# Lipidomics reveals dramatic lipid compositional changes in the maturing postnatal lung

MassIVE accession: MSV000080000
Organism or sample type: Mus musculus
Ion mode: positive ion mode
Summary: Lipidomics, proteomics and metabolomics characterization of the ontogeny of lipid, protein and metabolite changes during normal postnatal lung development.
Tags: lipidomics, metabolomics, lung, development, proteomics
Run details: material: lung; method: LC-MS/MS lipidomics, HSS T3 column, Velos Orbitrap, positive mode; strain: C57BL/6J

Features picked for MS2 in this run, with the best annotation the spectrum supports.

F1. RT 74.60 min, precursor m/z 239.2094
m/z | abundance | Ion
182.1526 | 100.0 | C11H20NO+ (C3H7N lost)
239.2101 | 80.3 | C14H27N2O+ precursor
139.1108 | 36.9 | C9H15O+ (C5H12N2 lost)
125.0953 | 34.2 | C8H13O+ (C6H14N2 lost)
196.1681 | 28.0 | C12H22NO+ (C2H5N lost)
222.1836 | 27.7 | C14H24NO+ (NH3 lost)
164.1422 | 24.2 | C11H18N+ (C3H9NO lost)
98.0959 | 24.1 | C6H12N+ (C8H15NO lost)
116.9673 | 23.1 | 
124.1113 | 20.9 | C8H14N+ (C6H13NO lost)
138.1268 | 16.4 | C9H16N+ (C5H11NO lost)
221.1996 | 10.1 | C14H25N2+ (H2O lost)
117.9706 | 9.3 | 
178.1579 | 8.2 | C12H20N+ (C2H7NO lost)
165.1262 | 8.1 | C11H17O+ (C3H10N2 lost)
197.0394 | 7.6 | 
196.0382 | 4.1 | 
C14H27N2O+; most likely C14H26N2O as [M+H]+. No structure assigned. Estimated probability 0.71.

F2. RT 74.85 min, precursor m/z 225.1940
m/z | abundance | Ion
225.1942 | 100.0 | C13H25N2O+ precursor
182.1524 | 24.7 | C11H20NO+ (C2H5N lost)
168.1369 | 23.6 | C10H18NO+ (C3H7N lost)
207.1838 | 13.8 | C13H23N2+ (H2O lost)
208.1678 | 13.5 | C13H22NO+ (NH3 lost)
124.1111 | 10.9 | C8H14N+ (C5H11NO lost)
125.0952 | 9.1 | C8H13O+ (C5H12N2 lost)
164.1420 | 5.4 | C11H18N+ (C2H7NO lost)
122.0955 | 3.9 | C8H12N+ (C5H13NO lost)
150.1263 | 2.7 | C10H16N+ (C3H9NO lost)
207.1474 | 2.7 | 
139.1106 | 2.4 | C9H15O+ (C4H10N2 lost)
151.1215 | 2.1 | C9H15N2+ (C4H10O lost)
179.1523 | 2.1 | C11H19N2+ (C2H6O lost)
138.1266 | 2.0 | C9H16N+ (C4H9NO lost)
165.1344 | 1.9 | 
110.0957 | 1.5 | C7H12N+ (C6H13NO lost)
113.0590 | 1.2 | 
C13H25N2O+; most likely C13H24N2O as [M+H]+. No structure assigned. Estimated probability 0.79.

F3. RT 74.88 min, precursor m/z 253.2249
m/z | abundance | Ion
196.1680 | 100.0 | C12H22NO+ (C3H7N lost)
253.2254 | 84.1 | C15H29N2O+ precursor
98.0958 | 51.5 | C6H12N+ (C9H17NO lost)
139.1107 | 35.8 | C9H15O+ (C6H14N2 lost)
138.1267 | 28.0 | C9H16N+ (C6H13NO lost)
236.1988 | 25.9 | C15H26NO+ (NH3 lost)
178.1576 | 24.9 | C12H20N+ (C3H9NO lost)
108.9258 | 13.2 | 
168.9828 | 7.5 | 
235.2149 | 6.8 | C15H27N2+ (H2O lost)
179.1416 | 5.4 | C12H19O+ (C3H10N2 lost)
156.1370 | 4.2 | C9H18NO+ (C6H11N lost)
Ion formula C15H29N2O+; adduct and structure open. Estimated probability 0.99.

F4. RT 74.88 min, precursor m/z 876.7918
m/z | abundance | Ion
577.5139 | 100.0 | C37H69O4+
603.5292 | 75.4 | C39H71O4+
95.0849 | 23.3 | C7H11+
579.5281 | 21.4 | 
575.4986 | 20.3 | C37H67O4+
109.1004 | 16.7 | C8H13+
265.2505 | 15.9 | C18H33O+
123.1160 | 10.9 | C9H15+
97.1006 | 10.0 | C7H13+
135.1159 | 9.9 | C10H15+
121.1002 | 9.6 | C9H13+
184.0717 | 8.3 | 
239.2347 | 8.2 | C16H31O+
137.1316 | 5.9 | C10H17+
551.4985 | 5.6 | C35H67O4+
111.1163 | 5.6 | C8H15+
149.1311 | 5.4 | C11H17+
339.2865 | 4.7 | C21H39O3+
triacylglycerol; TG 52:2; C55H102O6; [M+NH4]+.

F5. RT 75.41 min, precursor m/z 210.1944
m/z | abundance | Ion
153.1373 | 100.0 | C9H17N2+ (C3H7N lost)
138.1266 | 56.8 | C9H16N+ (C3H8N2 lost)
98.0957 | 32.3 | C6H12N+ (C6H12N2 lost)
210.1950 | 17.8 | C12H24N3+ precursor
150.0901 | 13.0 | 
113.1065 | 12.2 | C6H13N2+ (C6H11N lost)
193.1683 | 11.5 | C12H21N2+ (NH3 lost)
96.0802 | 7.8 | C6H10N+ (C6H14N2 lost)
164.1058 | 7.2 | 
149.1185 | 6.7 | 
148.1106 | 5.0 | 
153.1085 | 4.5 | 
192.1365 | 4.0 | 
C12H24N3+; most likely C12H23N3 as [M+H]+. No structure assigned. Estimated probability 0.85.

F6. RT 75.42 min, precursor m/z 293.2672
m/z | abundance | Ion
138.1268 | 100.0 | C9H16N+ (C8H17N3 lost)
164.1421 | 88.0 | C11H18N+ (C6H15N3 lost)
236.2104 | 63.0 | C14H26N3+ (C3H7N lost)
124.1113 | 55.1 | C8H14N+ (C9H19N3 lost)
178.1577 | 53.2 | C12H20N+ (C5H13N3 lost)
153.1375 | 47.8 | C9H17N2+ (C8H16N2 lost)
293.2692 | 36.0 | C17H33N4+ precursor
98.0958 | 32.2 | C6H12N+ (C11H21N3 lost)
221.1995 | 27.6 | C14H25N2+ (C3H8N2 lost)
250.2259 | 25.7 | C15H28N3+ (C2H5N lost)
139.1219 | 17.3 | C8H15N2+ (C9H18N2 lost)
276.2415 | 15.7 | C17H30N3+ (NH3 lost)
179.1528 | 15.1 | C11H19N2+ (C6H14N2 lost)
193.1684 | 11.9 | C12H21N2+ (C5H12N2 lost)
204.1729 | 9.0 | C14H22N+ (C3H11N3 lost)
181.1685 | 7.9 | C11H21N2+ (C6H12N2 lost)
141.1377 | 5.7 | C8H17N2+ (C9H16N2 lost)
165.1374 | 4.6 | C10H17N2+ (C7H16N2 lost)
C17H33N4+; most likely C17H32N4 as [M+H]+. No structure assigned. Estimated probability 0.95.

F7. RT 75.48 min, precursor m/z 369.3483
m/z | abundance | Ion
369.3490 | 100.0 | C27H45+ precursor
147.1158 | 24.9 | C11H15+
161.1315 | 24.1 | C12H17+
135.1160 | 19.1 | C10H15+
109.1006 | 14.2 | C8H13+
149.1315 | 11.6 | C11H17+
95.0850 | 11.1 | C7H11+
175.1469 | 11.0 | C13H19+ (C14H26 lost)
259.2404 | 10.2 | C19H31+ (C8H14 lost)
215.1777 | 9.7 | C16H23+ (C11H22 lost)
243.2090 | 9.6 | C18H27+ (C9H18 lost)
189.1624 | 7.7 | C14H21+ (C13H24 lost)
203.1780 | 7.4 | C15H23+ (C12H22 lost)
123.1161 | 7.3 | C9H15+
233.2247 | 7.0 | C17H29+ (C10H16 lost)
121.1005 | 6.8 | C9H13+
257.2245 | 6.7 | C19H29+ (C8H16 lost)
163.1470 | 6.3 | C12H19+
Ion formula C27H45+; adduct and structure open. Likely class: Steroids and steroid derivatives. Estimated probability 1.00.

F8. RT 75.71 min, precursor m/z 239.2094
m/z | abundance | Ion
239.2099 | 100.0 | C14H27N2O+ precursor
182.1525 | 43.7 | C11H20NO+ (C3H7N lost)
222.1835 | 15.1 | C14H24NO+ (NH3 lost)
196.1681 | 9.9 | C12H22NO+ (C2H5N lost)
164.1421 | 9.3 | C11H18N+ (C3H9NO lost)
221.1994 | 9.2 | C14H25N2+ (H2O lost)
124.1112 | 8.9 | C8H14N+ (C6H13NO lost)
139.1107 | 6.7 | C9H15O+ (C5H12N2 lost)
197.0392 | 6.4 | 
138.1267 | 5.9 | C9H16N+ (C5H11NO lost)
125.0952 | 5.7 | C8H13O+ (C6H14N2 lost)
116.9672 | 5.2 | 
98.0958 | 4.6 | C6H12N+ (C8H15NO lost)
196.0379 | 3.2 | 
178.1577 | 2.4 | C12H20N+ (C2H7NO lost)
117.9706 | 2.0 | 
Ion formula C14H27N2O+; adduct and structure open. Estimated probability 0.95.

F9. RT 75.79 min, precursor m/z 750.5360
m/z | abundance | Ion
387.2866 | 100.0 | C25H39O3+
184.0718 | 43.5 | C5H15NO4P+
364.2584 | 19.7 | C18H39NO4P+
266.2820 | 13.1 | C18H36N+
361.2713 | 12.7 | C23H37O3+
93.0694 | 8.3 | C7H9+
390.2735 | 8.1 | C20H41NO4P+
121.1005 | 8.0 | C9H13+
91.0536 | 7.6 | C7H7+
95.0850 | 7.6 | C7H11+
119.0848 | 7.3 | C9H11+
133.0999 | 7.1 | C10H13+
131.0847 | 6.9 | C10H11+
145.0997 | 6.5 | C11H13+
185.0754 | 6.2 | 
105.0693 | 6.1 | C8H9+
107.0848 | 5.8 | C8H11+
109.1003 | 5.6 | C8H13+
Ion formula C43H77NO7P+; adduct and structure open. Likely class: Glycerophospholipids. Estimated probability 1.00.

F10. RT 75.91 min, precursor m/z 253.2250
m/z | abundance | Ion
253.2255 | 100.0 | C15H29N2O+ precursor
196.1680 | 54.9 | C12H22NO+ (C3H7N lost)
98.0958 | 16.2 | C6H12N+ (C9H17NO lost)
138.1267 | 16.1 | C9H16N+ (C6H13NO lost)
236.1989 | 15.6 | C15H26NO+ (NH3 lost)
178.1577 | 11.6 | C12H20N+ (C3H9NO lost)
139.1107 | 10.3 | C9H15O+ (C6H14N2 lost)
168.9828 | 6.6 | 
235.2151 | 6.1 | C15H27N2+ (H2O lost)
108.9259 | 4.8 | 
156.1370 | 2.6 | C9H18NO+ (C6H11N lost)
179.1417 | 2.2 | C12H19O+ (C3H10N2 lost)
Ion formula C15H29N2O+; adduct and structure open. Estimated probability 0.99.

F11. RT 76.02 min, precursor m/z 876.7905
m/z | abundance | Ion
577.5137 | 100.0 | C37H69O4+
603.5287 | 75.0 | C39H71O4+
579.5273 | 22.5 | 
575.4993 | 21.6 | C37H67O4+
95.0849 | 18.3 | C7H11+
184.0717 | 18.2 | 
265.2507 | 16.4 | C18H33O+
109.1004 | 16.4 | C8H13+
123.1159 | 10.0 | C9H15+
121.1002 | 8.9 | C9H13+
239.2347 | 7.7 | C16H31O+
135.1157 | 6.9 | C10H15+
97.1005 | 6.7 | C7H13+
551.4992 | 5.5 | C35H67O4+
576.5023 | 5.4 | 
111.1161 | 4.7 | C8H15+
149.1312 | 4.5 | C11H17+
137.1313 | 4.5 | C10H17+
[M+NH4]+ of TG 52:2, C55H102O6 (rule-based lipid annotation).

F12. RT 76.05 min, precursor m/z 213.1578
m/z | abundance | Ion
153.1375 | 100.0 | C9H17N2+ (C2H4O2 lost)
98.0958 | 50.9 | C6H12N+ (C5H9NO2 lost)
112.1114 | 28.6 | C7H14N+ (C4H7NO2 lost)
213.1577 | 27.0 | C11H21N2O2+ precursor
113.1066 | 13.3 | C6H13N2+ (C5H8O2 lost)
138.1268 | 11.7 | C9H16N+ (C2H5NO2 lost)
96.0802 | 10.7 | C6H10N+ (C5H11NO2 lost)
99.0798 | 8.6 | C6H11O+ (C5H10N2O lost)
Ion formula C11H21N2O2+; adduct and structure open. Estimated probability 0.99.

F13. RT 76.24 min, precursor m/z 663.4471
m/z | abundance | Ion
495.2617 | 100.0 | C30H40O4P+ (C12H24 lost)
551.3233 | 49.8 | C34H48O4P+ (C8H16 lost)
439.1994 | 17.2 | C26H32O4P+
607.3853 | 9.8 | C38H56O4P+ (C4H8 lost)
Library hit: Tris(2,4-di-tert-butylphenyl)phosphate; C42H63O4P; [M+H]+; CC(C)(C)c1ccc(OP(=O)(Oc2ccc(C(C)(C)C)cc2C(C)(C)C)Oc2ccc(C(C)(C)C)cc2C(C)(C)C)c(C(C)(C)C)c1. (Organic acids and derivatives > Organic phosphoric acids and derivatives)

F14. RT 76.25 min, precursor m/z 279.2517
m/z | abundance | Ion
164.1422 | 100.0 | C11H18N+ (C5H13N3 lost)
124.1113 | 94.6 | C8H14N+ (C8H17N3 lost)
236.2105 | 47.0 | C14H26N3+ (C2H5N lost)
138.1268 | 46.8 | C9H16N+ (C7H15N3 lost)
150.1267 | 40.4 | C10H16N+ (C6H15N3 lost)
139.1221 | 37.5 | C8H15N2+ (C8H16N2 lost)
222.1950 | 36.5 | C13H24N3+ (C3H7N lost)
207.1840 | 33.1 | C13H23N2+ (C3H8N2 lost)
153.1376 | 31.7 | C9H17N2+ (C7H14N2 lost)
179.1530 | 20.7 | C11H19N2+ (C5H12N2 lost)
98.0959 | 16.1 | C6H12N+ (C10H19N3 lost)
262.2263 | 14.7 | C16H28N3+ (NH3 lost)
165.1374 | 12.6 | C10H17N2+ (C6H14N2 lost)
110.0958 | 9.8 | C7H12N+ (C9H19N3 lost)
178.1576 | 8.0 | C12H20N+ (C4H11N3 lost)
167.1530 | 7.6 | C10H19N2+ (C6H12N2 lost)
149.0222 | 7.1 | 
190.1577 | 7.0 | C13H20N+ (C3H11N3 lost)
C16H31N4+; most likely C16H30N4 as [M+H]+. No structure assigned. Estimated probability 0.74.

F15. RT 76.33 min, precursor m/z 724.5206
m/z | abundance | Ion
266.2819 | 100.0 | C18H36N+
361.2712 | 60.1 | C23H37O3+
364.2585 | 57.7 | C18H39NO4P+
119.0847 | 48.9 | C9H11+
91.0535 | 41.3 | C7H7+
129.0536 | 38.4 | C6H9O3+
95.0849 | 33.5 | C7H11+
121.1004 | 32.3 | C9H13+
107.0849 | 30.6 | C8H11+
133.1002 | 29.5 | C10H13+
203.1776 | 29.1 | C15H23+
105.0691 | 26.7 | C8H9+
93.0693 | 26.2 | C7H9+
131.0845 | 20.3 | C10H11+
117.0690 | 18.3 | C9H9+
147.1158 | 17.2 | C11H15+
145.0999 | 16.5 | C11H13+
135.1157 | 16.1 | C10H15+
Ion formula C41H75NO7P+; adduct and structure open. Likely class: Glycerophospholipids. Estimated probability 1.00.

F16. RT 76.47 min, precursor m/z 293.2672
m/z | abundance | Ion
138.1267 | 100.0 | C9H16N+ (C8H17N3 lost)
164.1421 | 90.8 | C11H18N+ (C6H15N3 lost)
236.2102 | 65.7 | C14H26N3+ (C3H7N lost)
178.1577 | 56.3 | C12H20N+ (C5H13N3 lost)
124.1112 | 51.4 | C8H14N+ (C9H19N3 lost)
153.1374 | 48.4 | C9H17N2+ (C8H16N2 lost)
293.2690 | 35.2 | C17H33N4+ precursor
221.1995 | 30.7 | C14H25N2+ (C3H8N2 lost)
98.0958 | 28.2 | C6H12N+ (C11H21N3 lost)
250.2258 | 26.6 | C15H28N3+ (C2H5N lost)
139.1219 | 16.8 | C8H15N2+ (C9H18N2 lost)
276.2416 | 16.8 | C17H30N3+ (NH3 lost)
179.1528 | 15.9 | C11H19N2+ (C6H14N2 lost)
193.1683 | 12.8 | C12H21N2+ (C5H12N2 lost)
181.1684 | 7.8 | C11H21N2+ (C6H12N2 lost)
204.1730 | 6.7 | C14H22N+ (C3H11N3 lost)
141.1375 | 6.1 | C8H17N2+ (C9H16N2 lost)
113.1065 | 4.6 | C6H13N2+ (C11H20N2 lost)
C17H33N4+; most likely C17H32N4 as [M+H]+. No structure assigned. Estimated probability 0.95.

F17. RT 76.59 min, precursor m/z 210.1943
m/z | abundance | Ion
153.1374 | 100.0 | C9H17N2+ (C3H7N lost)
138.1266 | 61.5 | C9H16N+ (C3H8N2 lost)
98.0957 | 32.9 | C6H12N+ (C6H12N2 lost)
210.1951 | 20.3 | C12H24N3+ precursor
113.1065 | 13.6 | C6H13N2+ (C6H11N lost)
193.1684 | 13.0 | C12H21N2+ (NH3 lost)
150.0903 | 12.8 | 
96.0800 | 6.8 | C6H10N+ (C6H14N2 lost)
153.1088 | 6.4 | 
149.1189 | 5.9 | 
148.1110 | 5.1 | 
164.1055 | 4.9 | 
C12H24N3+; most likely C12H23N3 as [M+H]+. No structure assigned. Estimated probability 0.85.

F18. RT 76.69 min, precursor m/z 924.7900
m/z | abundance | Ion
184.0720 | 100.0 | 
95.0850 | 26.8 | C7H11+
651.5288 | 26.2 | C43H71O4+
577.5131 | 22.6 | C37H69O4+
109.1004 | 20.5 | C8H13+
185.0753 | 19.3 | 
625.5137 | 18.9 | C41H69O4+
131.0847 | 17.2 | C10H11+
121.1004 | 15.6 | C9H13+
119.0848 | 14.9 | C9H11+
579.5280 | 14.0 | 
91.0538 | 13.3 | C7H7+
133.1002 | 11.9 | C10H13+
603.5295 | 10.9 | C39H71O4+
93.0694 | 10.6 | C7H9+
135.1160 | 10.5 | C10H15+
145.1002 | 9.9 | C11H13+
627.5298 | 9.8 | C41H71O4+
triacylglycerol; TG 56:6; C59H102O6; [M+NH4]+. Sum composition; the individual chains are not resolved.

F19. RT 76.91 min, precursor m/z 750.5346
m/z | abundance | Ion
387.2863 | 100.0 | C25H39O3+
184.0718 | 31.5 | C5H15NO4P+
364.2585 | 22.0 | C18H39NO4P+
361.2710 | 17.4 | C23H37O3+
266.2818 | 9.0 | C18H36N+
390.2734 | 6.9 | C20H41NO4P+
386.2743 | 6.4 | 
119.0848 | 5.4 | C9H11+
Ion formula C43H77NO7P+; adduct and structure open. Likely class: Glycerophospholipids. Estimated probability 1.00.

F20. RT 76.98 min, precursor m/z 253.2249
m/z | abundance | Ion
253.2256 | 100.0 | C15H29N2O+ precursor
196.1682 | 55.4 | C12H22NO+ (C3H7N lost)
236.1990 | 16.4 | C15H26NO+ (NH3 lost)
138.1268 | 15.8 | C9H16N+ (C6H13NO lost)
98.0959 | 15.7 | C6H12N+ (C9H17NO lost)
178.1578 | 12.2 | C12H20N+ (C3H9NO lost)
139.1108 | 11.5 | C9H15O+ (C6H14N2 lost)
168.9829 | 7.9 | 
235.2151 | 5.6 | C15H27N2+ (H2O lost)
108.9259 | 5.0 | 
156.1371 | 3.1 | C9H18NO+ (C6H11N lost)
Ion formula C15H29N2O+; adduct and structure open. Estimated probability 0.99.

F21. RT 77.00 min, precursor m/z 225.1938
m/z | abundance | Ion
225.1942 | 100.0 | C13H25N2O+ precursor
168.1370 | 25.8 | C10H18NO+ (C3H7N lost)
182.1525 | 23.3 | C11H20NO+ (C2H5N lost)
208.1679 | 14.6 | C13H22NO+ (NH3 lost)
207.1838 | 13.3 | C13H23N2+ (H2O lost)
124.1112 | 10.9 | C8H14N+ (C5H11NO lost)
125.0952 | 9.3 | C8H13O+ (C5H12N2 lost)
164.1421 | 5.4 | C11H18N+ (C2H7NO lost)
150.1264 | 3.3 | C10H16N+ (C3H9NO lost)
122.0955 | 3.1 | C8H12N+ (C5H13NO lost)
139.1106 | 2.8 | C9H15O+ (C4H10N2 lost)
207.1476 | 2.6 | 
179.1527 | 2.0 | C11H19N2+ (C2H6O lost)
165.1284 | 1.9 | 
138.1266 | 1.7 | C9H16N+ (C4H9NO lost)
151.1215 | 1.7 | C9H15N2+ (C4H10O lost)
110.0958 | 1.3 | C7H12N+ (C6H13NO lost)
163.1222 | 1.2 | C10H15N2+ (C3H10O lost)
C13H25N2O+; most likely C13H24N2O as [M+H]+. No structure assigned. Estimated probability 0.79.

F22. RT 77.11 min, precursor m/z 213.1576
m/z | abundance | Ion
153.1375 | 100.0 | C9H17N2+ (C2H4O2 lost)
213.1579 | 43.0 | C11H21N2O2+ precursor
98.0959 | 37.3 | C6H12N+ (C5H9NO2 lost)
112.1114 | 23.9 | C7H14N+ (C4H7NO2 lost)
113.1066 | 12.2 | C6H13N2+ (C5H8O2 lost)
138.1268 | 11.4 | C9H16N+ (C2H5NO2 lost)
99.0798 | 8.0 | C6H11O+ (C5H10N2O lost)
96.0803 | 7.3 | C6H10N+ (C5H11NO2 lost)
141.1263 | 4.4 | C9H17O+ (C2H4N2O lost)
Ion formula C11H21N2O2+; adduct and structure open. Estimated probability 0.99.

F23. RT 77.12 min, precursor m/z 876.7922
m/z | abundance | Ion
95.0849 | 100.0 | C7H11+
184.0716 | 88.3 | 
577.5144 | 64.8 | C37H69O4+
109.1004 | 58.9 | C8H13+
135.1157 | 46.4 | C10H15+
603.5284 | 41.9 | C39H71O4+
121.1002 | 39.6 | C9H13+
123.1159 | 31.5 | C9H15+
97.1004 | 24.2 | C7H13+
265.2510 | 20.4 | C18H33O+
149.1311 | 20.3 | C11H17+
107.0849 | 17.7 | C8H11+
111.1158 | 13.5 | C8H15+
93.0691 | 11.4 | C7H9+
239.2338 | 11.3 | 
247.2398 | 10.8 | C18H31+
575.5040 | 9.1 | 
137.1315 | 8.4 | C10H17+
triacylglycerol; TG 52:2; C55H102O6; [M+NH4]+.

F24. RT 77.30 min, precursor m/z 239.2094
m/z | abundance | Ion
239.2099 | 100.0 | C14H27N2O+ precursor
182.1525 | 61.5 | C11H20NO+ (C3H7N lost)
222.1835 | 21.1 | C14H24NO+ (NH3 lost)
196.1681 | 14.2 | C12H22NO+ (C2H5N lost)
124.1112 | 13.3 | C8H14N+ (C6H13NO lost)
139.1107 | 12.8 | C9H15O+ (C5H12N2 lost)
164.1421 | 12.4 | C11H18N+ (C3H9NO lost)
125.0952 | 11.1 | C8H13O+ (C6H14N2 lost)
221.1995 | 10.6 | C14H25N2+ (H2O lost)
116.9672 | 9.9 | 
98.0958 | 9.1 | C6H12N+ (C8H15NO lost)
138.1267 | 8.9 | C9H16N+ (C5H11NO lost)
197.0393 | 7.8 | 
178.1576 | 4.4 | C12H20N+ (C2H7NO lost)
196.0379 | 4.0 | 
165.1260 | 3.3 | C11H17O+ (C3H10N2 lost)
117.9705 | 3.1 | 
C14H27N2O+; most likely C14H26N2O as [M+H]+. No structure assigned. Estimated probability 0.72.

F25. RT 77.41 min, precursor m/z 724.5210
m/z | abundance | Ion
361.2714 | 100.0 | C23H37O3+
364.2585 | 45.5 | C18H39NO4P+
266.2821 | 35.5 | C18H36N+
203.1777 | 24.1 | C15H23+
133.1002 | 16.1 | C10H13+
119.0846 | 16.0 | C9H11+
95.0851 | 14.8 | C7H11+
91.0537 | 14.4 | C7H7+
129.0535 | 14.2 | C6H9O3+
105.0692 | 13.4 | C8H9+
121.1005 | 10.6 | C9H13+
93.0695 | 9.8 | C7H9+
269.2245 | 9.4 | C20H29+
131.0848 | 8.8 | C10H11+
107.0849 | 8.7 | C8H11+
171.1155 | 7.8 | C13H15+
109.1004 | 7.4 | C8H13+
147.1154 | 7.4 | C11H15+
Ion formula C41H75NO7P+; adduct and structure open. Likely class: Glycerophospholipids. Estimated probability 1.00.

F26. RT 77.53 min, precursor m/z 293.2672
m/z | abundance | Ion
138.1268 | 100.0 | C9H16N+ (C8H17N3 lost)
164.1422 | 87.3 | C11H18N+ (C6H15N3 lost)
236.2104 | 65.3 | C14H26N3+ (C3H7N lost)
178.1579 | 54.2 | C12H20N+ (C5H13N3 lost)
124.1113 | 50.3 | C8H14N+ (C9H19N3 lost)
153.1376 | 46.5 | C9H17N2+ (C8H16N2 lost)
293.2691 | 38.7 | C17H33N4+ precursor
221.1996 | 29.5 | C14H25N2+ (C3H8N2 lost)
98.0959 | 29.3 | C6H12N+ (C11H21N3 lost)
250.2261 | 24.8 | C15H28N3+ (C2H5N lost)
179.1530 | 16.8 | C11H19N2+ (C6H14N2 lost)
139.1221 | 16.6 | C8H15N2+ (C9H18N2 lost)
276.2417 | 14.5 | C17H30N3+ (NH3 lost)
193.1683 | 11.0 | C12H21N2+ (C5H12N2 lost)
181.1685 | 9.3 | C11H21N2+ (C6H12N2 lost)
204.1730 | 6.7 | C14H22N+ (C3H11N3 lost)
141.1375 | 6.3 | C8H17N2+ (C9H16N2 lost)
165.1373 | 4.7 | C10H17N2+ (C7H16N2 lost)
C17H33N4+; most likely C17H32N4 as [M+H]+. No structure assigned. Estimated probability 0.95.

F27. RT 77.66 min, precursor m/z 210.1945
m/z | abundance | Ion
153.1374 | 100.0 | C9H17N2+ (C3H7N lost)
138.1267 | 57.9 | C9H16N+ (C3H8N2 lost)
98.0958 | 28.5 | C6H12N+ (C6H12N2 lost)
210.1951 | 22.3 | C12H24N3+ precursor
150.0901 | 12.1 | 
113.1066 | 11.5 | C6H13N2+ (C6H11N lost)
193.1682 | 10.1 | C12H21N2+ (NH3 lost)
96.0802 | 7.9 | C6H10N+ (C6H14N2 lost)
153.1086 | 6.8 | 
149.1188 | 6.6 | 
148.1107 | 6.0 | 
164.1057 | 5.3 | 
C12H24N3+; most likely C12H23N3 as [M+H]+. No structure assigned. Estimated probability 0.85.

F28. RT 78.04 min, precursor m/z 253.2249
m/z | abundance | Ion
253.2251 | 100.0 | C15H29N2O+ precursor
196.1680 | 56.5 | C12H22NO+ (C3H7N lost)
236.1988 | 17.0 | C15H26NO+ (NH3 lost)
98.0958 | 16.4 | C6H12N+ (C9H17NO lost)
138.1267 | 16.2 | C9H16N+ (C6H13NO lost)
178.1576 | 12.7 | C12H20N+ (C3H9NO lost)
139.1107 | 10.7 | C9H15O+ (C6H14N2 lost)
168.9826 | 7.5 | 
235.2149 | 6.5 | C15H27N2+ (H2O lost)
108.9257 | 5.7 | 
156.1370 | 2.6 | C9H18NO+ (C6H11N lost)
Ion formula C15H29N2O+; adduct and structure open. Estimated probability 0.99.

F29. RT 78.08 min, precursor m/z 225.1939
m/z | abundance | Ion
225.1941 | 100.0 | C13H25N2O+ precursor
168.1369 | 24.4 | C10H18NO+ (C3H7N lost)
182.1524 | 22.8 | C11H20NO+ (C2H5N lost)
208.1678 | 13.9 | C13H22NO+ (NH3 lost)
207.1837 | 13.3 | C13H23N2+ (H2O lost)
124.1111 | 10.2 | C8H14N+ (C5H11NO lost)
125.0951 | 9.1 | C8H13O+ (C5H12N2 lost)
164.1419 | 5.1 | C11H18N+ (C2H7NO lost)
150.1264 | 3.3 | C10H16N+ (C3H9NO lost)
122.0954 | 3.2 | C8H12N+ (C5H13NO lost)
139.1105 | 2.9 | C9H15O+ (C4H10N2 lost)
207.1473 | 2.7 | 
179.1525 | 1.9 | C11H19N2+ (C2H6O lost)
138.1268 | 1.9 | C9H16N+ (C4H9NO lost)
165.1283 | 1.7 | 
151.1215 | 1.5 | C9H15N2+ (C4H10O lost)
110.0956 | 1.4 | C7H12N+ (C6H13NO lost)
113.0589 | 1.2 | 
C13H25N2O+; most likely C13H24N2O as [M+H]+. No structure assigned. Estimated probability 0.79.
